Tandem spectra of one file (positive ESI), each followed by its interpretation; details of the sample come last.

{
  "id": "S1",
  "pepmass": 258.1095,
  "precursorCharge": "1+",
  "peak_list": [[60.081, 207, "C3H10N+"], [86.097, 651, "C5H12N+"], [88.040, 326], [98.984, 207], [104.107, 10000, "C5H14NO+"], [105.111, 635], [125.000, 1037, "C2H6O4P+"], [125.071, 201], [184.073, 648, "C5H15NO4P+ loss of C3H6O2"], [258.109, 1606, "C8H21NO6P+ (precursor)"]]
}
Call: Glycero-3-phosphocholine, C8H21NO6P, [M]+, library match (level 2). SMILES C[N+](C)(C)CCOP(=O)(O)OCC(O)CO. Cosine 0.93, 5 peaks. It comes off at 16 s.

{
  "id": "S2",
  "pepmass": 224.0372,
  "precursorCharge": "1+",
  "peak_list": [[99.044, 290, "C5H7O2+"], [107.086, 141], [113.964, 162, "C3NO2S+"], [121.101, 148], [123.080, 211], [125.096, 252], [141.958, 128], [149.096, 335], [155.975, 129], [163.008, 768, "C8H5NOS+•"], [163.063, 119], [164.017, 136, "C8H6NOS+ loss of C2H4O2"], [167.106, 220], [180.011, 353, "C8H6NO2S+ loss of C2H4O"], [181.019, 268, "C8H7NO2S+•"], [191.003, 1477, "C9H5NO2S+•"], [192.006, 117], [195.035, 321, "C9H9NO2S+•"], [196.043, 118, "C9H10NO2S+ loss of CO"], [207.138, 210], [209.014, 1331, "C9H7NO3S+•"], [224.037, 10000, "C10H10NO3S+ (precursor)"]]
}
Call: C10H10NO3S+; most likely C10H9NO3S as [M+H]+. No structure assigned. Confidence 0.86. It comes off at 162 s.

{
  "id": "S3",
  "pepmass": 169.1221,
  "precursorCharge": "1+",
  "peak_list": [[55.055, 3794, "C4H7+"], [67.055, 3701, "C5H7+"], [79.055, 4995, "C6H7+ loss of C4H10O2"], [81.070, 3723, "C6H9+ loss of C4H8O2"], [83.086, 5200, "C6H11+ loss of C4H6O2"], [88.953, 3088], [93.070, 3518, "C7H9+ loss of C3H8O2"], [97.102, 5854, "C7H13+ loss of C3H4O2"], [99.044, 6401, "C5H7O2+ loss of C5H10"], [100.112, 6982], [107.086, 10000, "C8H11+ loss of C2H6O2"], [109.065, 4971, "C7H9O+ loss of C3H8O"], [111.044, 3408, "C6H7O2+ loss of C4H10"], [111.081, 3235, "C7H11O+ loss of C3H6O"], [118.035, 2759], [123.080, 3274, "C8H11O+ loss of C2H6O"], [124.112, 5283], [125.096, 9634, "C8H13O+ loss of C2H4O"], [125.107, 2632], [128.019, 3809], [135.080, 5806, "C9H11O+ loss of CH6O"], [146.030, 5278]]
}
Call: The ion is C10H17O2+. Confidence 1.00. It comes off at 138 s.

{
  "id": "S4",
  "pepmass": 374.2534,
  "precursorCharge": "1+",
  "peak_list": [[74.097, 2437], [95.086, 1290, "C7H11+"], [99.045, 1959, "C5H7O2+"], [107.086, 1646, "C8H11+"], [109.065, 1410, "C7H9O+"], [109.101, 1204, "C8H13+"], [123.081, 1967, "C8H11O+"], [125.096, 1364, "C8H13O+"], [127.076, 2581, "C7H11O2+"], [137.060, 4258, "C8H9O2+"], [139.075, 1406, "C8H11O2+"], [151.075, 1595, "C9H11O2+"], [153.091, 2040, "C9H13O2+"], [163.075, 1577, "C10H11O2+"], [167.070, 3081, "C9H11O3+"], [177.091, 10000, "C11H13O2+"], [183.101, 1360, "C10H15O3+"], [193.086, 4951, "C11H13O3+"], [195.102, 1212, "C11H15O3+"], [293.175, 1992, "C17H25O4+ loss of C2H11NO2"], [307.112, 3362], [311.185, 1675, "C17H27O5+ loss of C2H9NO"]]
}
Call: The ion is C19H36NO6+. Confidence 0.93. It comes off at 176 s.

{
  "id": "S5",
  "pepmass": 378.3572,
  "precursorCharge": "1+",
  "peak_list": [[57.071, 3970, "C4H9+"], [71.086, 3428, "C5H11+"], [81.070, 446, "C6H9+"], [85.102, 1962, "C6H13+"], [89.060, 10000], [90.063, 932], [90.977, 1354], [91.888, 556], [106.951, 390], [107.070, 412, "C4H11O3+"], [107.967, 444], [133.086, 3892], [151.096, 1942, "C6H15O4+"], [152.100, 381], [158.964, 369], [177.112, 384], [184.888, 418], [195.122, 2627], [196.126, 651], [269.225, 430], [310.070, 457], [326.297, 398]]
}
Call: C21H48NO4+; most likely C21H44O4 as [M+NH4]+. No structure assigned. Confidence 0.90. It comes off at 374 s.
Possible structures for C21H44O4 [M+NH4]+ (probability): 51% 2-[2-(2-pentadecoxyethoxy)ethoxy]ethanol, CCCCCCCCCCCCCCCOCCOCCOCCO; 49% none of these

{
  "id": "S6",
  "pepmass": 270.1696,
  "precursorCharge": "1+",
  "peak_list": [[56.047, 567], [58.066, 10000], [74.097, 2581], [81.070, 1125, "C6H9+"], [84.081, 918], [95.086, 830, "C7H11+"], [115.039, 936, "C5H7O3+"], [123.117, 2783, "C9H15+"], [133.050, 592, "C5H9O4+"], [140.143, 698], [143.019, 648], [149.096, 757, "C10H13O+"], [153.054, 1599, "C8H9O3+"], [169.035, 757], [181.121, 786, "C11H17O2+ loss of C3H7NO2"], [185.081, 2135, "C9H13O4+ loss of C5H11N"], [191.107, 585, "C12H15O2+ loss of C2H9NO2"], [193.085, 688, "C11H13O3+ loss of C3H11NO"], [223.078, 630], [235.133, 610, "C14H19O3+ loss of H2O + NH3"], [248.901, 818], [251.075, 668]]
}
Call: The ion is C14H24NO4+. Confidence 0.99. It comes off at 132 s.

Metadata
Source: Homo sapiens
Acquired on: Q Exactive
Study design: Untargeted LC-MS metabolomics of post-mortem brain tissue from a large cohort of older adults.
Material: brain tissue
Title: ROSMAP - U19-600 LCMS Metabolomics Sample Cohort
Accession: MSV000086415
